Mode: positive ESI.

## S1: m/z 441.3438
> 20 %	114.0915 [C6H12NO+], 227.1756 [C12H23N2O2+], 441.3436 [C23H45N4O4+ (precursor)]
5–20 %	131.1180 [C6H15N2O+], 226.1912 [C12H24N3O+], 228.1596 [C12H22NO3+], 244.2023 [C12H26N3O2+], 339.2752 [C18H35N4O2+], 340.2600 [C18H34N3O3+], 341.2436 [C18H33N2O4+], 357.2856 [C18H37N4O3+], 406.1547, 423.3333 [C23H43N4O3+]
≤ 5 %	96.0807, 113.1073, 197.1649, 209.1645, 311.2329, 360.1523, 424.1660, 424.3169 [C23H42N3O4+]
Best ion formula, uncertain: C23H45N4O4+. Retention 5.3 min.

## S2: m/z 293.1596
> 20 %	111.0441 [C6H7O2+], 155.0704 [C8H11O3+], 187.0967 [C9H15O4+]
5–20 %	83.0493 [C5H7O+], 115.0756 [C6H11O2+], 129.0549 [C6H9O3+], 143.0704 [C7H11O3+], 161.0811 [C7H13O4+], 173.0811 [C8H13O4+], 261.1336 [C12H21O6+]
≤ 5 %	89.0599 [C4H9O2+], 99.0808, 133.0858 [C6H13O3+], 243.1126, 275.1270, 275.1633
Likely formula C13H24O7 ([M+H]+, ion C13H25O7+). Retention 5.3 min.

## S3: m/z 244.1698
> 20 %	98.0965 [C6H12N+], 126.0914 [C7H12NO+], 244.1703 [C16H22NO+ (precursor)]
5–20 %	226.1437
≤ 5 %	131.0855 [C10H11+], 167.1069, 198.1491, 209.1176
The ion is C16H22NO+. Retention 5.2 min.

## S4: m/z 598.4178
> 20 %	100.1121 [C6H14N+], 182.1545 [C11H20NO+], 196.1335 [C11H18NO2+], 210.1491 [C12H20NO2+], 228.1599 [C12H22NO3+], 598.4180 [C30H56N5O7+ (precursor)]
5–20 %	111.0440 [C6H7O2+], 114.0550 [C5H8NO2+], 128.0710 [C6H10NO2+], 209.1653 [C12H21N2O+], 227.1756 [C12H23N2O2+], 244.2024 [C12H26N3O2+], 323.1977 [C17H27N2O4+], 336.2288 [C18H30N3O3+], 337.2139, 354.2402 [C20H34O5+•], 355.2227 [C18H31N2O5+], 454.3257, 471.3546 [C24H47N4O5+], 566.3910 [C29H52N5O6+], 580.4094, 581.3928 [C30H53N4O7+]
Likely formula C30H55N5O7 ([M+H]+, ion C30H56N5O7+). Retention 5.3 min.

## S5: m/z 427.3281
> 20 %	100.1121 [C6H14N+], 156.1387 [C9H18NO+], 182.1542 [C11H20NO+], 184.1333 [C10H18NO2+], 209.1651 [C12H21N2O+], 210.1490 [C12H20NO2+], 244.2023 [C12H26N3O2+], 283.2384 [C16H31N2O2+], 392.1331, 410.1459, 410.3017 [C22H40N3O4+], 427.3271 [C22H43N4O4+ (precursor)]
5–20 %	227.1753 [C12H23N2O2+], 228.1599 [C12H22NO3+], 300.2652 [C16H34N3O2+], 336.2282, 337.2127, 354.2402, 374.1672, 392.1789, 409.1478, 409.3190
Likely formula C22H42N4O4 ([M+H]+, ion C22H43N4O4+). Retention 5.2 min.

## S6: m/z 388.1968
> 20 %	100.1121, 110.0601, 210.1491 [C12H20NO2+], 219.1018, 233.1173, 249.1485 [C15H21O3+], 251.1273 [C14H19O4+], 275.0916 [C15H15O5+], 275.1265, 289.1075 [C16H17O5+], 289.1438 [C17H21O4+], 307.1176 [C16H19O6+], 307.1537 [C17H23O5+], 316.7415, 317.1382 [C18H21O5+], 325.1281 [C16H21O7+], 325.1644 [C17H25O6+], 335.1124, 335.1490 [C18H23O6+], 353.1227, 353.1594 [C18H25O7+], 371.1287
The ion is C18H30NO8+. Retention 5.3 min.

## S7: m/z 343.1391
> 20 %	149.0235 [C8H5O3+], 193.0496 [C10H9O4+], 255.0865 [C12H15O6+], 281.1022 [C14H17O6+]
5–20 %	237.0758 [C12H13O5+]
Likely formula C16H22O8 ([M+H]+, ion C16H23O8+). Retention 5.3 min.
Structure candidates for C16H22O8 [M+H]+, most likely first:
- bis[2-(2-hydroxyethoxy)ethyl] benzene-1,3-dicarboxylate, O=C(OCCOCCO)c1cccc(C(=O)OCCOCCO)c1: 0.11
- bis[2-(2-hydroxyethoxy)ethyl] benzene-1,4-dicarboxylate, O=C(OCCOCCO)c1ccc(C(=O)OCCOCCO)cc1: 0.10
- not listed: 0.79

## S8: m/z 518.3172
> 20 %	87.0443 [C4H7O2+], 89.0598 [C4H9O2+], 99.0442 [C5H7O2+], 103.0389 [C4H7O3+], 131.0705 [C6H11O3+], 133.0860 [C6H13O3+]
5–20 %	95.0493 [C6H7O+], 99.0805 [C6H11O+], 117.0545 [C5H9O3+], 127.0758 [C7H11O2+], 141.0545 [C7H9O3+], 143.1069 [C8H15O2+], 161.0809 [C7H13O4+], 175.0967 [C8H15O4+], 177.1121 [C8H17O4+], 359.1479, 419.1315, 437.1808, 465.1781, 483.2818 [C22H43O11+], 500.2006, 501.2915 [C22H45O12+]
Likely formula C22H44O12 ([M+NH4]+, ion C22H48NO12+). Retention 5.1 min.
Structure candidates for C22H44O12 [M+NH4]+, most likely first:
- COC(=O)CCOCCOCCOCCOCCOCCOCCOCCOCCOCCO: 0.47
- COCCOCCOCCOCCOCCOCCOCCOCCOCCOCCC(=O)O: 0.04
- not listed: 0.49

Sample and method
Source given for the study: environmental samples
MS platform: Q Exactive
Sample: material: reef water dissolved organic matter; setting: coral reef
Title: Moorea2021 Diel PearlJam Recharge
